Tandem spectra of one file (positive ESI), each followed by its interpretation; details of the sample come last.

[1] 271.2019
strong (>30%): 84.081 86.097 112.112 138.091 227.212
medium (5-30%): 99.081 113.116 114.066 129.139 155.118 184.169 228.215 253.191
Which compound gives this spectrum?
Ion C14H27N2O3+, likely [M+H]+ of C14H26N2O3; structure open. Confidence 0.91. Retention time: 159 s.
Peak formulas, by exact mass: 84.081 C5H10N+ (loss of C9H17NO3); 86.097 C5H12N+ (loss of C9H15NO3); 99.081 C6H11O+ (loss of C8H16N2O2); 112.112 C7H14N+ (loss of C7H13NO3); 129.139 C7H17N2+ (loss of C7H10O3); 138.091 C8H12NO+ (loss of C6H15NO2); 155.118 C8H15N2O+ (loss of C6H12O2); 184.169 C11H22NO+ (loss of C3H5NO2); 227.212 C13H27N2O+ (loss of CO2); 253.191 C14H25N2O2+ (loss of H2O)

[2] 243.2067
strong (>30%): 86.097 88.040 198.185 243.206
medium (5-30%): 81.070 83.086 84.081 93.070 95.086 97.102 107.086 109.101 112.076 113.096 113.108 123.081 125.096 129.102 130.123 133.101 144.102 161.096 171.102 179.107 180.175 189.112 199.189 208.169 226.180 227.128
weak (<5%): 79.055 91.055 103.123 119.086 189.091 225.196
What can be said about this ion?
Ion C13H27N2O2+, likely [M+H]+ of C13H26N2O2; structure open. Confidence 0.84. Retention time: 160 s.
Peak formulas, by exact mass: 79.055 C6H7+ (loss of C7H20N2O2); 81.070 C6H9+ (loss of C7H18N2O2); 83.086 C6H11+ (loss of C7H16N2O2); 84.081 C5H10N+ (loss of C8H17NO2); 86.097 C5H12N+ (loss of C8H15NO2); 88.040 C3H6NO2+ (loss of C10H21N); 91.055 C7H7+ (loss of C6H20N2O2); 93.070 C7H9+ (loss of C6H18N2O2); 95.086 C7H11+ (loss of C6H16N2O2); 97.102 C7H13+ (loss of C6H14N2O2); 103.123 C5H15N2+ (loss of C8H12O2); 107.086 C8H11+ (loss of C5H16N2O2); 109.101 C8H13+ (loss of C5H14N2O2); 112.076 C6H10NO+ (loss of C7H17NO); 113.096 C7H13O+ (loss of C6H14N2O); 113.108 C6H13N2+ (loss of C7H14O2); 119.086 C9H11+ (loss of C4H16N2O2); 123.081 C8H11O+ (loss of C5H16N2O); 129.102 C6H13N2O+ (loss of C7H14O); 130.123 C7H16NO+ (loss of C6H11NO); 144.102 C7H14NO2+ (loss of C6H13N); 180.175 C12H22N+ (loss of CH5NO2); 198.185 C12H24NO+ (loss of CH3NO); 208.169 C13H22NO+ (loss of H2O + NH3); 225.196 C13H25N2O+ (loss of H2O); 226.180 C13H24NO2+ (loss of NH3); 243.206 precursor

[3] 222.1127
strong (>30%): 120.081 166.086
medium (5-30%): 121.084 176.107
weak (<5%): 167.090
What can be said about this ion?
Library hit: C(=O)(O)C(Cc1ccccc1)NC(=O)CC; C12H15NO3; [M+H]+. Retention time: 160 s.
Peak formulas, by exact mass: 120.081 C8H10N+ phenylalanine immonium; 166.086 C9H12NO2+ from *NC(Cc1ccccc1)C(=O)O; 176.107 C11H14NO+ (loss of CH2O2)

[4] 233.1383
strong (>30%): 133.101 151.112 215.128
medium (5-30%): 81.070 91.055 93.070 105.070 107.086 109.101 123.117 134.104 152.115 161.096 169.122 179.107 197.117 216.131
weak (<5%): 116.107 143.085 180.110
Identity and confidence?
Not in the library, but it fragments like Hydroxysebacic acid (O=C(O)CCCCCCC(O)CC(=O)O) offset by +14.0157 = +CH2. Ion C11H21O5+, neutral C11H20O5. Likely change: one more CH2 (methylated form or homolog). The link is tentative. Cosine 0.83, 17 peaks. Retention time: 160 s.
Peak formulas, by exact mass: 81.070 C6H9+ (loss of C5H12O5); 91.055 C7H7+ (loss of C4H14O5); 93.070 C7H9+ (loss of C4H12O5); 105.070 C8H9+ (loss of C3H12O5); 107.086 C8H11+ (loss of C3H10O5); 109.101 C8H13+ (loss of C3H8O5); 123.117 C9H15+ (loss of C2H6O5); 151.112 C10H15O+ (loss of CH6O4); 161.096 C11H13O+ (loss of H8O4); 169.122 C10H17O2+ (loss of CH2O2 + H2O); 179.107 C11H15O2+ (loss of 3 H2O); 197.117 C11H17O3+ (loss of 2 H2O); 215.128 C11H19O4+ (loss of H2O)

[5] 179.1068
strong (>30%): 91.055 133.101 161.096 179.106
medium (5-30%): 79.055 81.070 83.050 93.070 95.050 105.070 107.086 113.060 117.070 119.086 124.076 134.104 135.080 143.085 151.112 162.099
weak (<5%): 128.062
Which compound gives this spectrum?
The ion is C11H15O2+. May be an in-source fragment. Confidence 0.99. Co-elutes with scan 4, which gives this ion as a fragment: possibly formed in the source. Retention time: 161 s.
Peak formulas, by exact mass: 79.055 C6H7+ (loss of C5H8O2); 81.070 C6H9+ (loss of C5H6O2); 83.050 C5H7O+ (loss of C6H8O); 91.055 C7H7+ (loss of C4H8O2); 93.070 C7H9+ (loss of C4H6O2); 95.050 C6H7O+ (loss of C5H8O); 105.070 C8H9+ (loss of C3H6O2); 107.086 C8H11+ (loss of C3H4O2); 113.060 C6H9O2+ (loss of C5H6); 117.070 C9H9+ (loss of C2H6O2); 119.086 C9H11+ (loss of C2H4O2); 135.080 C9H11O+ (loss of C2H4O); 143.085 C11H11+ (loss of 2 H2O); 151.112 C10H15O+ (loss of CO); 161.096 C11H13O+ (loss of H2O); 179.106 precursor

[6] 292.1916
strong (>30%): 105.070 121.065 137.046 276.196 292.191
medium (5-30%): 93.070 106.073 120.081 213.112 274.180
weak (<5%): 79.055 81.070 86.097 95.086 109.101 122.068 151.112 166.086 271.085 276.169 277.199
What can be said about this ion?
The ion is C17H26NO3+. Confidence 1.00. Retention time: 161 s.
Peak formulas, by exact mass: 79.055 C6H7+; 81.070 C6H9+; 86.097 C5H12N+; 93.070 C7H9+ (loss of C10H17NO3); 95.086 C7H11+ (loss of C10H15NO3); 105.070 C8H9+ (loss of C9H17NO3); 109.101 C8H13+ (loss of C9H13NO3); 120.081 C8H10N+ (loss of C9H16O3); 121.065 C8H9O+ (loss of C9H17NO2); 151.112 C10H15O+ (loss of C7H11NO2); 166.086 C9H12NO2+ (loss of C8H14O); 274.180 C17H24NO2+ (loss of H2O); 292.191 precursor

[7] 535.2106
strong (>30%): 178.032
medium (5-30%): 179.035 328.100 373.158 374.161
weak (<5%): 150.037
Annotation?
Ion C26H35N2O8S+, likely [M+H]+ of C26H34N2O8S; structure open. Class: Benzothiazepines. Confidence 0.95. Retention time: 162 s.
Ranked candidates for C26H34N2O8S [M+H]+: 20% COc1ccc(C2Sc3ccccc3N(CCN(C)C)C(=O)C2OC2OC(CO)C(O)C(O)C2O)cc1 (in silico); 80% something else
Peak formulas, by exact mass: 150.037 C8H8NS+; 178.032 C9H8NOS+; 328.100 C18H18NO3S+; 373.158 C20H25N2O3S+ (loss of C6H10O5)

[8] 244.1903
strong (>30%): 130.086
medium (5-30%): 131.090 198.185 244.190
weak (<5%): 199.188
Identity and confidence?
Ion C13H26NO3+, likely [M+H]+ of C13H25NO3; structure open. Class: Carboxylic acids and derivatives. Confidence 0.97. Retention time: 162 s.
Peak formulas, by exact mass: 130.086 C6H12NO2+ (loss of C7H14O); 198.185 C12H24NO+ (loss of CH2O2); 244.190 precursor

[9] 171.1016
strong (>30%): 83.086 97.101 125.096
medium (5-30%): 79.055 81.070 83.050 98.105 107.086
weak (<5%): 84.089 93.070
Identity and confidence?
The ion is C9H15O3+. Confidence 1.00. Retention time: 163 s.
Peak formulas, by exact mass: 79.055 C6H7+ (loss of C3H8O3); 81.070 C6H9+ (loss of C3H6O3); 83.050 C5H7O+ (loss of C4H8O2); 83.086 C6H11+ (loss of C3H4O3); 93.070 C7H9+ (loss of C2H6O3); 97.101 C7H13+ (loss of C2H2O3); 107.086 C8H11+ (loss of CH2O2 + H2O)

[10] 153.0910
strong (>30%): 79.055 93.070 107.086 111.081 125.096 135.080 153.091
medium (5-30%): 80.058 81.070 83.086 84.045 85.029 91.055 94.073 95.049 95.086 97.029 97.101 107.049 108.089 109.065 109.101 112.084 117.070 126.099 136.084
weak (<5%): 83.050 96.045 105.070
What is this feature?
The ion is C9H13O2+. Confidence 1.00. Retention time: 164 s.
Peak formulas, by exact mass: 79.055 C6H7+ (loss of C3H6O2); 81.070 C6H9+ (loss of C3H4O2); 83.050 C5H7O+ (loss of C4H6O); 83.086 C6H11+ (loss of C3H2O2); 85.029 C4H5O2+ (loss of C5H8); 91.055 C7H7+ (loss of C2H6O2); 93.070 C7H9+ (loss of C2H4O2); 95.049 C6H7O+ (loss of C3H6O); 95.086 C7H11+ (loss of C2H2O2); 97.029 C5H5O2+ (loss of C4H8); 97.101 C7H13+ (loss of C2O2); 105.070 C8H9+ (loss of CH4O2); 107.049 C7H7O+ (loss of C2H6O); 107.086 C8H11+ (loss of CH2O2); 109.065 C7H9O+ (loss of C2H4O); 109.101 C8H13+ (loss of CO2); 111.081 C7H11O+ (loss of C2H2O); 117.070 C9H9+ (loss of 2 H2O); 135.080 C9H11O+ (loss of H2O); 153.091 precursor

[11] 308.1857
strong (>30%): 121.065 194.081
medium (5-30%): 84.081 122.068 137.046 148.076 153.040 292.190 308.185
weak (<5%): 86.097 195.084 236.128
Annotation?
Ion C17H26NO4+, likely [M+H]+ of C17H25NO4; structure open. Class: Carboxylic acids and derivatives. Confidence 0.96. Retention time: 164 s.
Ranked candidates for C17H25NO4 [M+H]+: 17% CCCCCC(=O)CC(NCCc1ccc(O)cc1)C(=O)O (in silico); 83% something else
Peak formulas, by exact mass: 84.081 C5H10N+; 86.097 C5H12N+; 121.065 C8H9O+ (loss of C9H17NO3); 148.076 C9H10NO+ (loss of C8H16O3); 194.081 C10H12NO3+ (loss of C7H14O); 236.128 C13H18NO3+ (loss of C4H8O); 308.185 precursor

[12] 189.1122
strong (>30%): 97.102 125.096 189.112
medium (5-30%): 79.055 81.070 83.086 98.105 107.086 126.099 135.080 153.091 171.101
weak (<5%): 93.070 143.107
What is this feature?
[M+H]+, C9H16O4, O=C(O)CCCCCCCC(=O)O, Azelaic acid [level 2] Stereochemistry is not determined. Belongs to Lipids and lipid-like molecules / Fatty Acyls. Retention time: 165 s.
Peak formulas, by exact mass: 79.055 C6H7+ (loss of C3H10O4); 81.070 C6H9+ (loss of C3H8O4); 83.086 C6H11+ (loss of C3H6O4); 93.070 C7H9+ (loss of C2H8O4); 97.102 C7H13+ (loss of C2H4O4); 107.086 C8H11+ (loss of CH6O4); 135.080 C9H11O+ (loss of 3 H2O); 143.107 C8H15O2+ (loss of CH2O2); 153.091 C9H13O2+ (loss of 2 H2O); 171.101 C9H15O3+ (loss of H2O); 189.112 precursor

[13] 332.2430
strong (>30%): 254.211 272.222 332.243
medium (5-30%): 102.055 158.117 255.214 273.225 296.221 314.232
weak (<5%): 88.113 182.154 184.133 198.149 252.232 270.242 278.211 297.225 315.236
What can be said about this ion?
Ion C17H34NO5+, likely [M+H]+ of C17H33NO5; structure open. Confidence 0.99. Retention time: 165 s.
Peak formulas, by exact mass: 88.113 C5H14N+; 102.055 C4H8NO2+; 158.117 C8H16NO2+ (loss of C9H18O3); 182.154 C11H20NO+ (loss of C6H14O4); 184.133 C10H18NO2+ (loss of C7H16O3); 198.149 C11H20NO2+ (loss of C6H14O3); 252.232 C16H30NO+ (loss of CH4O4); 254.211 C15H28NO2+ (loss of C2H6O3); 270.242 C16H32NO2+ (loss of CH2O3); 272.222 C15H30NO3+ (loss of C2H4O2); 278.211 C17H28NO2+ (loss of 3 H2O); 296.221 C17H30NO3+ (loss of 2 H2O); 314.232 C17H32NO4+ (loss of H2O); 332.243 precursor

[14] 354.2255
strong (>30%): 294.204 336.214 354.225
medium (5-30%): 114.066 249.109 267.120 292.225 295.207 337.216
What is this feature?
Ion C17H33NNaO5+, likely [M+Na]+ of C17H33NO5; structure open. This ion alone may not settle the call. Confidence 0.92. Retention time: 165 s.
Peak formulas, by exact mass: 267.120 C12H20NaO5+ (loss of C5H13N); 292.225 C16H31NNaO2+ (loss of CH2O3); 294.204 C15H29NNaO3+ (loss of C2H4O2); 336.214 C17H31NNaO4+ (loss of H2O); 354.225 precursor

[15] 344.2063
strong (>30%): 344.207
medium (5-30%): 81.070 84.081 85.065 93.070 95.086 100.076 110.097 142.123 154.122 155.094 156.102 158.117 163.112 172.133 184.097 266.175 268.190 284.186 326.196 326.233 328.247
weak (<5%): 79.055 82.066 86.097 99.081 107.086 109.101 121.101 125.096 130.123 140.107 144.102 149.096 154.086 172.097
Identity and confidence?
Best ion formula, uncertain: C17H30NO6+. Confidence 0.78. Retention time: 166 s.
Peak formulas, by exact mass: 79.055 C6H7+; 81.070 C6H9+; 82.066 C5H8N+; 84.081 C5H10N+; 85.065 C5H9O+; 86.097 C5H12N+; 93.070 C7H9+; 95.086 C7H11+; 99.081 C6H11O+; 100.076 C5H10NO+; 107.086 C8H11+; 109.101 C8H13+; 110.097 C7H12N+; 130.123 C7H16NO+; 140.107 C8H14NO+; 142.123 C8H16NO+; 144.102 C7H14NO2+; 149.096 C10H13O+ (loss of C7H17NO5); 154.086 C8H12NO2+ (loss of C9H18O4); 154.122 C9H16NO+ (loss of C8H14O5); 156.102 C8H14NO2+ (loss of C9H16O4); 158.117 C8H16NO2+ (loss of C9H14O4); 163.112 C11H15O+ (loss of C6H15NO5); 172.097 C8H14NO3+ (loss of C9H16O3); 172.133 C9H18NO2+ (loss of C8H12O4); 184.097 C9H14NO3+ (loss of C8H16O3); 266.175 C15H24NO3+ (loss of C2H6O3); 268.190 C15H26NO3+ (loss of C2H4O3); 284.186 C15H26NO4+ (loss of C2H4O2); 326.196 C17H28NO5+ (loss of H2O); 344.207 precursor

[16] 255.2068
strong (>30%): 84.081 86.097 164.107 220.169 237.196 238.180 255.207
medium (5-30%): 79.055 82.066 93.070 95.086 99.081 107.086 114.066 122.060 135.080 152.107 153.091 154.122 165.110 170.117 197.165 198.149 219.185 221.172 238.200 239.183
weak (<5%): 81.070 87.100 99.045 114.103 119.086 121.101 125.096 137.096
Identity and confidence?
The ion is C14H27N2O2+. Confidence 0.95. Retention time: 166 s.
Peak formulas, by exact mass: 79.055 C6H7+ (loss of C8H20N2O2); 81.070 C6H9+ (loss of C8H18N2O2); 82.066 C5H8N+ (loss of C9H19NO2); 84.081 C5H10N+ (loss of C9H17NO2); 86.097 C5H12N+ (loss of C9H15NO2); 93.070 C7H9+ (loss of C7H18N2O2); 95.086 C7H11+ (loss of C7H16N2O2); 99.045 C5H7O2+ (loss of C9H20N2); 99.081 C6H11O+ (loss of C8H16N2O); 107.086 C8H11+ (loss of C6H16N2O2); 119.086 C9H11+ (loss of C5H16N2O2); 122.060 C7H8NO+ (loss of C7H19NO); 135.080 C9H11O+ (loss of C5H16N2O); 137.096 C9H13O+ (loss of C5H14N2O); 152.107 C9H14NO+ (loss of C5H13NO); 153.091 C9H13O2+ (loss of C5H14N2); 154.122 C9H16NO+ (loss of C5H11NO); 170.117 C9H16NO2+ (loss of C5H11N); 197.165 C11H21N2O+ (loss of C3H6O); 198.149 C11H20NO2+ (loss of C3H7N); 219.185 C14H23N2+ (loss of 2 H2O); 220.169 C14H22NO+ (loss of H2O + NH3); 237.196 C14H25N2O+ (loss of H2O); 238.180 C14H24NO2+ (loss of NH3); 255.207 precursor

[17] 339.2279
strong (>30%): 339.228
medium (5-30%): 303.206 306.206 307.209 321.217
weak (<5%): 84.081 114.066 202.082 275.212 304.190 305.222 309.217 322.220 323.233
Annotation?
Best ion formula, uncertain: C18H31N2O4+. This ion alone may not settle the call. Confidence 0.71. Retention time: 166 s.
Peak formulas, by exact mass: 84.081 C5H10N+; 275.212 C17H27N2O+ (loss of CH2O2 + H2O); 303.206 C18H27N2O2+ (loss of 2 H2O); 304.190 C18H26NO3+ (loss of H2O + NH3); 321.217 C18H29N2O3+ (loss of H2O); 339.228 precursor

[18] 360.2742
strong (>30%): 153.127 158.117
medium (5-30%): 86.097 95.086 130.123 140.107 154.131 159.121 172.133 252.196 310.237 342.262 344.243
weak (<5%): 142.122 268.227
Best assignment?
Best ion formula, uncertain: C19H38NO5+. Confidence 0.53. Retention time: 167 s.
Peak formulas, by exact mass: 86.097 C5H12N+; 95.086 C7H11+; 130.123 C7H16NO+; 140.107 C8H14NO+; 142.122 C8H16NO+; 153.127 C10H17O+; 158.117 C8H16NO2+; 172.133 C9H18NO2+ (loss of C10H20O3); 268.227 C16H30NO2+ (loss of C3H8O3); 310.237 C18H32NO3+ (loss of CH6O2); 344.243 C18H34NO5+ (loss of CH4)

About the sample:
Source given for the study: Homo sapiens
Acquired on: Q Exactive
Preparation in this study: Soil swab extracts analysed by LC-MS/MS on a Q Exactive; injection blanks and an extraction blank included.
Run details: health: post rupture; material: soil beneath corpse left hip; setting: pine forest; treatment: corpse decomposition; time: 14 days since placement
Data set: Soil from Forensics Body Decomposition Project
Keywords: Corpse, Swab, Decomposition
Repository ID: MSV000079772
